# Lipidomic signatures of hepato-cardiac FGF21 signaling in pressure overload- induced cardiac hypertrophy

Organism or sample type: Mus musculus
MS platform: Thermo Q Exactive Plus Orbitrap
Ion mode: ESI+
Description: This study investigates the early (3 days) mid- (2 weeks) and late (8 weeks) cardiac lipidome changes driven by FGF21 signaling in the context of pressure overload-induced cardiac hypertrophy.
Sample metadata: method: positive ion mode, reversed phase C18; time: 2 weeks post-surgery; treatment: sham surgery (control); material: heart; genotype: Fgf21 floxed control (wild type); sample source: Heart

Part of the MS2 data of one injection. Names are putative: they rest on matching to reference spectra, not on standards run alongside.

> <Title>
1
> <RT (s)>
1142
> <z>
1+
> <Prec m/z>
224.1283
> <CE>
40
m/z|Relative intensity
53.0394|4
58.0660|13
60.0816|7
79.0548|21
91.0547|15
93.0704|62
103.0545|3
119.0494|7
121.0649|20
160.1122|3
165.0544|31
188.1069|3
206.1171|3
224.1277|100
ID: The ion is C12H18NO3+. Confidence 1.00.
Fragment ions: 53.0394 C4H5+; 58.0660 C3H8N+; 60.0816 C3H10N+; 79.0548 C6H7+; 91.0547 C7H7+; 93.0704 C7H9+; 103.0545 C8H7+; 119.0494 C8H7O+; 121.0649 C8H9O+; 160.1122 C11H14N+; 165.0544 C9H9O3+; 188.1069 C12H14NO+; 206.1171 C12H16NO2+; 224.1277 precursor
Ranked candidates for C12H18NO3 [M]+: 10% tyrosine betaine, C[N+](C)(C)C(Cc1ccc(O)cc1)C(=O)O; 5% C[N+](C)(C)CC(OC(=O)O)c1ccccc1 (in silico); 85% something else

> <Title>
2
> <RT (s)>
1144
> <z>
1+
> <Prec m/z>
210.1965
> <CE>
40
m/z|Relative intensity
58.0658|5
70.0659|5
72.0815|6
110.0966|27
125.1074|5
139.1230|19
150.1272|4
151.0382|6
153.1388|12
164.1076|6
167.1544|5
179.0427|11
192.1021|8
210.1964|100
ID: The ion is C12H24N3+. Confidence 0.95.
Fragment ions: 58.0658 C3H8N+; 70.0659 C4H8N+; 72.0815 C4H10N+; 110.0966 C7H12N+; 125.1074 C7H13N2+; 139.1230 C8H15N2+; 150.1272 C10H16N+; 153.1388 C9H17N2+; 167.1544 C10H19N2+; 210.1964 precursor

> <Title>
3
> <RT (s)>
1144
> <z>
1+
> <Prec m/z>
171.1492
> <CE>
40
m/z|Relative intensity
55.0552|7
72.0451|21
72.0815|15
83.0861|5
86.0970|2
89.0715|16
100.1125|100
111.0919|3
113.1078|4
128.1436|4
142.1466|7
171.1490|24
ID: Ion C9H19N2O+, likely [M+H]+ of C9H18N2O; structure open. Confidence 0.93.
Fragment ions: 55.0552 C4H7+; 72.0451 C3H6NO+; 72.0815 C4H10N+; 83.0861 C6H11+; 89.0715 C3H9N2O+; 100.1125 C6H14N+; 171.1490 precursor
Ranked candidates for C9H18N2O [M+H]+: 4% 3-amino-N-cyclohexylpropanamide, NCCC(=O)NC1CCCCC1; 4% 1-Cyclohexyl-3-ethylurea, CCNC(=O)NC1CCCCC1; 3% 2-amino-N-cyclohexylpropanamide, CC(N)C(=O)NC1CCCCC1; 89% something else

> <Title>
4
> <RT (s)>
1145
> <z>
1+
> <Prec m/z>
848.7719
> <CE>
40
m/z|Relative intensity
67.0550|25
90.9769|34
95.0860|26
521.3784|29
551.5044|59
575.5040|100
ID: [M+NH4]+ of TG 50:2, C53H98O6 (rule-based lipid annotation). Sum composition; the individual chains are not resolved.
Fragment ions: 67.0550 C5H7+; 95.0860 C7H11+; 551.5044 C35H67O4+; 575.5040 C37H67O4+

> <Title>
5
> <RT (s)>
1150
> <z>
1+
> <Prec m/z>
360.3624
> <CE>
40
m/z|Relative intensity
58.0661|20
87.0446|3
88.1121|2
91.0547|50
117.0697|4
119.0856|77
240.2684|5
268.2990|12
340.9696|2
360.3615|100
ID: The ion is C25H46N+. Likely class: Benzene and substituted derivatives. Confidence 1.00.
Fragment ions: 58.0661 C3H8N+; 91.0547 C7H7+; 117.0697 C9H9+; 119.0856 C9H11+; 240.2684 C16H34N+; 360.3615 precursor

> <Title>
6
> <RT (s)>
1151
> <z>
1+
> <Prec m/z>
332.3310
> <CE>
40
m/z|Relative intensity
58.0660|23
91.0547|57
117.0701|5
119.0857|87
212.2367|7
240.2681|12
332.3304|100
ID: Tentative composition C23H42N+. Confidence 0.79.
Fragment ions: 58.0660 C3H8N+; 91.0547 C7H7+; 117.0701 C9H9+; 119.0857 C9H11+; 212.2367 C14H30N+; 240.2681 C16H34N+; 332.3304 precursor

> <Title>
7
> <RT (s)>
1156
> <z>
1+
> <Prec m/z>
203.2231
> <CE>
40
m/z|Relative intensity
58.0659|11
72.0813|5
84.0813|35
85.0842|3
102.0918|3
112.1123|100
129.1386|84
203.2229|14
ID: Neutral formula C10H26N4 ([M+H]+); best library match Spermine, SMILES NCCCNCCCCNCCCN. Belongs to Organic nitrogen compounds > Organonitrogen compounds.
Fragment ions: 58.0659 C3H8N+; 72.0813 C4H10N+; 84.0813 C5H10N+; 129.1386 C7H17N2+ from *CCCCNCCCN; 203.2229 precursor

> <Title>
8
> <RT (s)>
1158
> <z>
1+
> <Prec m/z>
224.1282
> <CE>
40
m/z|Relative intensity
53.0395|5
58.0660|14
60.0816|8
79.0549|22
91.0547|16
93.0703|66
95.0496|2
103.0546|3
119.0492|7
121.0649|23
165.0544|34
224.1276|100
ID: The ion is C12H18NO3+. Confidence 1.00.
Fragment ions: 53.0395 C4H5+; 58.0660 C3H8N+; 60.0816 C3H10N+; 79.0549 C6H7+; 91.0547 C7H7+; 93.0703 C7H9+; 103.0546 C8H7+; 119.0492 C8H7O+; 121.0649 C8H9O+; 165.0544 C9H9O3+; 224.1276 precursor
Ranked candidates for C12H18NO3 [M]+: 10% tyrosine betaine, C[N+](C)(C)C(Cc1ccc(O)cc1)C(=O)O; 5% C[N+](C)(C)CC(OC(=O)O)c1ccccc1 (in silico); 85% something else

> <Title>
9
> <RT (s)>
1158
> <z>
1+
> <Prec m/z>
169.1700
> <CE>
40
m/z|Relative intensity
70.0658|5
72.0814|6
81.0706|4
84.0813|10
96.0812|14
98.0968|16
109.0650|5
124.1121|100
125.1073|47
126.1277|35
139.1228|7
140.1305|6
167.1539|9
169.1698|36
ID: Ion C10H21N2+, likely [M+H]+ of C10H20N2; structure open. Confidence 0.92.
Fragment ions: 70.0658 C4H8N+; 72.0814 C4H10N+; 84.0813 C5H10N+; 96.0812 C6H10N+; 98.0968 C6H12N+; 124.1121 C8H14N+; 125.1073 C7H13N2+; 126.1277 C8H16N+; 139.1228 C8H15N2+; 169.1698 precursor

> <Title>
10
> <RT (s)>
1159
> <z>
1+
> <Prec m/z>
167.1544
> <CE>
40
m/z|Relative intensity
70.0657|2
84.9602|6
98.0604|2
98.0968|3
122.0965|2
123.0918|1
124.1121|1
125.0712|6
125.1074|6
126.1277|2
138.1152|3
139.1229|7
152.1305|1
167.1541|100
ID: The ion is C10H19N2+. Confidence 0.99.
Fragment ions: 70.0657 C4H8N+; 98.0968 C6H12N+; 122.0965 C8H12N+; 123.0918 C7H11N2+; 124.1121 C8H14N+; 125.1074 C7H13N2+; 126.1277 C8H16N+; 139.1229 C8H15N2+; 167.1541 precursor

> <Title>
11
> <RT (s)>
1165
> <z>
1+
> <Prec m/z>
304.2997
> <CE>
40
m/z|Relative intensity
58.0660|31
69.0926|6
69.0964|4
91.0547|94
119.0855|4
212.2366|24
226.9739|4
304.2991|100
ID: [M]+ of C21H38N: Benzododecinium, CCCCCCCCCCCC[N+](C)(C)Cc1ccccc1, or an isomer much like it. Likely class: Benzene and substituted derivatives. Confidence 0.97.
Fragment ions: 58.0660 C3H8N+; 91.0547 C7H7+; 119.0855 C9H11+; 304.2991 precursor
Ranked candidates for C21H38N [M]+: 97% Benzododecinium, CCCCCCCCCCCC[N+](C)(C)Cc1ccccc1; 3% something else

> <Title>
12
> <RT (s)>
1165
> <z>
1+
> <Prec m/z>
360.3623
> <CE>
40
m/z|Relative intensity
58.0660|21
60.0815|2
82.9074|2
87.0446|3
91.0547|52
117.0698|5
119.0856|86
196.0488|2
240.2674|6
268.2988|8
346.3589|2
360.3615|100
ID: The ion is C25H46N+. Likely class: Benzene and substituted derivatives. Confidence 1.00.
Fragment ions: 58.0660 C3H8N+; 91.0547 C7H7+; 117.0698 C9H9+; 119.0856 C9H11+; 360.3615 precursor

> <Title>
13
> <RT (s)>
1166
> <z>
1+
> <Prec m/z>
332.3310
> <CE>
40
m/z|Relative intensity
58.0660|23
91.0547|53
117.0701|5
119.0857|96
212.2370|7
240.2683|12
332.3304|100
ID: Tentative composition C23H42N+. Confidence 0.79.
Fragment ions: 58.0660 C3H8N+; 91.0547 C7H7+; 117.0701 C9H9+; 119.0857 C9H11+; 212.2370 C14H30N+; 240.2683 C16H34N+; 332.3304 precursor
Ranked candidates for C23H42N [M]+: 27% dodecyl-[(4-ethylphenyl)methyl]-dimethylazanium, CCCCCCCCCCCC[N+](C)(C)Cc1ccc(CC)cc1; 8% Benzyl-dimethyl-tetradecylammonium, CCCCCCCCCCCCCC[N+](C)(C)Cc1ccccc1; 6% dodecyl-dimethyl-(1-phenylpropan-2-yl)azanium, CCCCCCCCCCCC[N+](C)(C)C(C)Cc1ccccc1; 59% something else

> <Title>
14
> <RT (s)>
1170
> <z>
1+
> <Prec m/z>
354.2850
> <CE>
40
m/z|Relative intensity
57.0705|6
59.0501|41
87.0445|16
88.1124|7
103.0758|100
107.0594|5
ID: Ion C17H40NO6+, likely [M+NH4]+ of C17H36O6; structure open. Likely class: Organooxygen compounds. Confidence 0.94.
Fragment ions: 57.0705 C4H9+; 59.0501 C3H7O+; 87.0445 C4H7O2+; 103.0758 C5H11O2+
Ranked candidates for C17H36O6 [M+NH4]+: 24% CCCCOCCOCCOCOCCOCCOCCCC; 76% something else

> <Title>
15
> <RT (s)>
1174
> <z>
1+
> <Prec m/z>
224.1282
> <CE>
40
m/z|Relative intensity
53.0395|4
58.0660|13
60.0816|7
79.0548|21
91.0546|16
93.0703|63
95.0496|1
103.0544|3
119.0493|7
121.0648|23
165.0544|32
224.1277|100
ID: The ion is C12H18NO3+. Confidence 1.00.
Fragment ions: 53.0395 C4H5+; 58.0660 C3H8N+; 60.0816 C3H10N+; 79.0548 C6H7+; 91.0546 C7H7+; 93.0703 C7H9+; 103.0544 C8H7+; 119.0493 C8H7O+; 121.0648 C8H9O+; 165.0544 C9H9O3+; 224.1277 precursor
Ranked candidates for C12H18NO3 [M]+: 10% tyrosine betaine, C[N+](C)(C)C(Cc1ccc(O)cc1)C(=O)O; 5% C[N+](C)(C)CC(OC(=O)O)c1ccccc1 (in silico); 85% something else

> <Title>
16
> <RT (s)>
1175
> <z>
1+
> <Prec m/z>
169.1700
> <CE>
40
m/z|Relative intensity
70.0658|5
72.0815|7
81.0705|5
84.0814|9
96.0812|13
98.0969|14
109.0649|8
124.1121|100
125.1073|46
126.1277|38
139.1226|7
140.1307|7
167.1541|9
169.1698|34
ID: Ion C10H21N2+, likely [M+H]+ of C10H20N2; structure open. Confidence 0.92.
Fragment ions: 70.0658 C4H8N+; 72.0815 C4H10N+; 81.0705 C6H9+; 84.0814 C5H10N+; 96.0812 C6H10N+; 98.0969 C6H12N+; 124.1121 C8H14N+; 125.1073 C7H13N2+; 126.1277 C8H16N+; 139.1226 C8H15N2+; 169.1698 precursor

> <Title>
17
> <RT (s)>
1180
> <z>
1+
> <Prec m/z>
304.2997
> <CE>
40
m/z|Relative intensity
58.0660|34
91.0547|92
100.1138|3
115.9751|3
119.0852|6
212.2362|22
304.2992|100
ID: [M]+ of C21H38N: Benzododecinium, CCCCCCCCCCCC[N+](C)(C)Cc1ccccc1, or an isomer much like it. Likely class: Benzene and substituted derivatives. Confidence 0.97.
Fragment ions: 58.0660 C3H8N+; 91.0547 C7H7+; 119.0852 C9H11+; 304.2992 precursor
Ranked candidates for C21H38N [M]+: 97% Benzododecinium, CCCCCCCCCCCC[N+](C)(C)Cc1ccccc1; 3% something else

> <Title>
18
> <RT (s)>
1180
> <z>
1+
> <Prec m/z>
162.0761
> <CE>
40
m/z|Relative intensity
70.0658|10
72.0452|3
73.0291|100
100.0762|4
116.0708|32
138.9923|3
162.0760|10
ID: The ion is C6H12NO4+. Confidence 0.99.
Fragment ions: 70.0658 C4H8N+; 73.0291 C3H5O2+; 116.0708 C5H10NO2+; 162.0760 precursor

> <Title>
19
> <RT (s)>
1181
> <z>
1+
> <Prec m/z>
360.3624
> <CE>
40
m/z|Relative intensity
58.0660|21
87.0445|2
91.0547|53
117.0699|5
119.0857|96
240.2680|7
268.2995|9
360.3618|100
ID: Ion C25H46N+, likely [M]+ of C25H46N; structure open. Likely class: Benzene and substituted derivatives. Confidence 0.97.
Fragment ions: 58.0660 C3H8N+; 91.0547 C7H7+; 117.0699 C9H9+; 119.0857 C9H11+; 240.2680 C16H34N+; 268.2995 C18H38N+; 360.3618 precursor
Ranked candidates for C25H46N [M]+: 49% (4-ethylphenyl)methyl-dimethyl-tetradecylazanium, CCCCCCCCCCCCCC[N+](C)(C)Cc1ccc(CC)cc1; 13% Cetalkonium, CCCCCCCCCCCCCCCC[N+](C)(C)Cc1ccccc1; 38% something else

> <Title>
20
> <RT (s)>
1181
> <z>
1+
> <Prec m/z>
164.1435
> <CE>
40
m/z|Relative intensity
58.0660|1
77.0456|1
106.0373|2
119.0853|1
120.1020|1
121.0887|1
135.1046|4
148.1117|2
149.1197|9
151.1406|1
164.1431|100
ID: Ion C11H18N+, likely [M+H]+ of C11H17N; structure open. Confidence 0.92.
Fragment ions: 58.0660 C3H8N+; 119.0853 C9H11+; 121.0887 C8H11N+•; 135.1046 C9H13N+•; 148.1117 C10H14N+; 149.1197 C10H15N+•; 164.1431 precursor

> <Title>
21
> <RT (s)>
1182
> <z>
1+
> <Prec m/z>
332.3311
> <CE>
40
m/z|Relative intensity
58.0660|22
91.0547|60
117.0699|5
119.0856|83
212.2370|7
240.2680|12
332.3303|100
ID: Tentative composition C23H42N+. Confidence 0.79.
Fragment ions: 58.0660 C3H8N+; 91.0547 C7H7+; 117.0699 C9H9+; 119.0856 C9H11+; 212.2370 C14H30N+; 240.2680 C16H34N+; 332.3303 precursor
Ranked candidates for C23H42N [M]+: 27% dodecyl-[(4-ethylphenyl)methyl]-dimethylazanium, CCCCCCCCCCCC[N+](C)(C)Cc1ccc(CC)cc1; 8% Benzyl-dimethyl-tetradecylammonium, CCCCCCCCCCCCCC[N+](C)(C)Cc1ccccc1; 6% dodecyl-dimethyl-(1-phenylpropan-2-yl)azanium, CCCCCCCCCCCC[N+](C)(C)C(C)Cc1ccccc1; 59% something else

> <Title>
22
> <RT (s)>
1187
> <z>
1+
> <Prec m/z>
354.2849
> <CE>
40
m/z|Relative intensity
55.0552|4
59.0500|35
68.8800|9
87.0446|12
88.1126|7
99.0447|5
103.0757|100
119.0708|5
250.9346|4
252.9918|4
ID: Ion C17H40NO6+, likely [M+NH4]+ of C17H36O6; structure open. Likely class: Organooxygen compounds. Confidence 0.92.
Fragment ions: 55.0552 C4H7+; 59.0500 C3H7O+; 87.0446 C4H7O2+; 99.0447 C5H7O2+; 103.0757 C5H11O2+; 119.0708 C5H11O3+
Ranked candidates for C17H36O6 [M+NH4]+: 24% CCCCOCCOCCOCOCCOCCOCCCC; 76% something else

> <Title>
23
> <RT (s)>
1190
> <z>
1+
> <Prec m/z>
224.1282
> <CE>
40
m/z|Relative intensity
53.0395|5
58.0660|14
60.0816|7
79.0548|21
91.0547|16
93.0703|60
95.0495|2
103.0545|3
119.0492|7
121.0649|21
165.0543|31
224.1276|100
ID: The ion is C12H18NO3+. Confidence 1.00.
Fragment ions: 53.0395 C4H5+; 58.0660 C3H8N+; 60.0816 C3H10N+; 79.0548 C6H7+; 91.0547 C7H7+; 93.0703 C7H9+; 103.0545 C8H7+; 119.0492 C8H7O+; 121.0649 C8H9O+; 165.0543 C9H9O3+; 224.1276 precursor
Ranked candidates for C12H18NO3 [M]+: 10% tyrosine betaine, C[N+](C)(C)C(Cc1ccc(O)cc1)C(=O)O; 5% C[N+](C)(C)CC(OC(=O)O)c1ccccc1 (in silico); 85% something else

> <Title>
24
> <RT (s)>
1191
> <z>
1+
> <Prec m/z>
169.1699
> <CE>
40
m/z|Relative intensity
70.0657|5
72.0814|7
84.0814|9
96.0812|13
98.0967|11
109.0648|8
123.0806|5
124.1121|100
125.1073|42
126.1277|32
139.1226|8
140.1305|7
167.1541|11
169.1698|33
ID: Ion C10H21N2+, likely [M+H]+ of C10H20N2; structure open. Confidence 0.92.
Fragment ions: 70.0657 C4H8N+; 72.0814 C4H10N+; 84.0814 C5H10N+; 96.0812 C6H10N+; 98.0967 C6H12N+; 124.1121 C8H14N+; 125.1073 C7H13N2+; 126.1277 C8H16N+; 139.1226 C8H15N2+; 169.1698 precursor

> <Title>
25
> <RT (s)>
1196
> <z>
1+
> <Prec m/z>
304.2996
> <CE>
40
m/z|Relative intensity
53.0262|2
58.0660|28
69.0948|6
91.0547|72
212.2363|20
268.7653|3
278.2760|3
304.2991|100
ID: [M]+ of C21H38N: Benzododecinium, CCCCCCCCCCCC[N+](C)(C)Cc1ccccc1, or an isomer much like it. Likely class: Benzene and substituted derivatives. Confidence 0.97.
Fragment ions: 58.0660 C3H8N+; 91.0547 C7H7+; 304.2991 precursor
Ranked candidates for C21H38N [M]+: 97% Benzododecinium, CCCCCCCCCCCC[N+](C)(C)Cc1ccccc1; 3% something else

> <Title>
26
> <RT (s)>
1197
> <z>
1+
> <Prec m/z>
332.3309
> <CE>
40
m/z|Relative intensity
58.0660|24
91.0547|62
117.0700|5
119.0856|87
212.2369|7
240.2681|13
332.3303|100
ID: Tentative composition C23H42N+. Confidence 0.79.
Fragment ions: 58.0660 C3H8N+; 91.0547 C7H7+; 117.0700 C9H9+; 119.0856 C9H11+; 212.2369 C14H30N+; 240.2681 C16H34N+; 332.3303 precursor
Ranked candidates for C23H42N [M]+: 27% dodecyl-[(4-ethylphenyl)methyl]-dimethylazanium, CCCCCCCCCCCC[N+](C)(C)Cc1ccc(CC)cc1; 8% Benzyl-dimethyl-tetradecylammonium, CCCCCCCCCCCCCC[N+](C)(C)Cc1ccccc1; 6% dodecyl-dimethyl-(1-phenylpropan-2-yl)azanium, CCCCCCCCCCCC[N+](C)(C)C(C)Cc1ccccc1; 59% something else

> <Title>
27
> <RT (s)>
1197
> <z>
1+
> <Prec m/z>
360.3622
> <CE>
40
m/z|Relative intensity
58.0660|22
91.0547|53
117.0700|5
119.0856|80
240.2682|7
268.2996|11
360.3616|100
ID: The ion is C25H46N+. Likely class: Benzene and substituted derivatives. Confidence 1.00.
Fragment ions: 58.0660 C3H8N+; 91.0547 C7H7+; 117.0700 C9H9+; 119.0856 C9H11+; 240.2682 C16H34N+; 268.2996 C18H38N+; 360.3616 precursor

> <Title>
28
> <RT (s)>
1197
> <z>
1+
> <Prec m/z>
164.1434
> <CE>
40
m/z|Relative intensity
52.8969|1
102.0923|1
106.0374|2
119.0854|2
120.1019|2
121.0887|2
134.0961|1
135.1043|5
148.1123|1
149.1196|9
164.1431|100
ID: Ion C11H18N+, likely [M+H]+ of C11H17N; structure open. Confidence 0.92.
Fragment ions: 119.0854 C9H11+; 121.0887 C8H11N+•; 134.0961 C9H12N+; 135.1043 C9H13N+•; 148.1123 C10H14N+; 149.1196 C10H15N+•; 164.1431 precursor
